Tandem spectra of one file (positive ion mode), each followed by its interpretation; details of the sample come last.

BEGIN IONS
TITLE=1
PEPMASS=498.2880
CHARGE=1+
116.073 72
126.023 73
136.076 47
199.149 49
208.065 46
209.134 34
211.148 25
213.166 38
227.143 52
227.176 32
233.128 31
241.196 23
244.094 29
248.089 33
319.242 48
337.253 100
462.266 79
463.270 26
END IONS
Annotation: Composition C26H44NO6S+; not identified further. Likely class: Steroids and steroid derivatives. Retention time: 410 s.
Peak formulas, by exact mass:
  m/z 126.023 C2H8NO3S+
  m/z 136.076 C8H10NO+
  m/z 199.149 C15H19+
  m/z 208.065 C7H14NO4S+
  m/z 209.134 C16H17+
  m/z 211.148 C16H19+
  m/z 227.143 C16H19O+
  m/z 241.196 C18H25+
  m/z 244.094 C11H16O6+•
  m/z 319.242 C24H31+
  m/z 337.253 C24H33O+
  m/z 462.266 C26H40NO4S+

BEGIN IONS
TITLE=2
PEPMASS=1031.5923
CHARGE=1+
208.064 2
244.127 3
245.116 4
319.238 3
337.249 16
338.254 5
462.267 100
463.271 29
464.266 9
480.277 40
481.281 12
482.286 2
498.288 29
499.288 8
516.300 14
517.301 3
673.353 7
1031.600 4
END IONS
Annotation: Composition C52H91N2O14S2+; not identified further. Retention time: 413 s.
Peak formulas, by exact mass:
  m/z 337.249 C19H33N2O3+
  m/z 1031.600 C52H91N2O14S2+ precursor
Chance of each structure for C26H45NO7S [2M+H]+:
  0.30 Taurocholic acid, CC(CCC(=O)NCCS(=O)(=O)O)C1CCC2C3C(O)CC4CC(O)CCC4(C)C3CC(O)C12C
  0.03 CC1CC(O)CC2CC(O)C3C(CC(O)C4(C)C(C(C)CCC(=O)NCCS(=O)(=O)O)CCC34)C12
  0.67 none of these

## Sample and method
Organism: Cutibacterium acnes
MS platform: maXis
Preparation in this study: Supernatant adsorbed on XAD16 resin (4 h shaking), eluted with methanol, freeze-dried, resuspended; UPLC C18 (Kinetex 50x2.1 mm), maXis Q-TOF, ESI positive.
Setting: anaerobic culture
Treatment: monoculture
Method: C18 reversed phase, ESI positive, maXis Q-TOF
Material: culture supernatant XAD16 extract
Strain: KPA171202
Medium: BHI liquid medium
Study: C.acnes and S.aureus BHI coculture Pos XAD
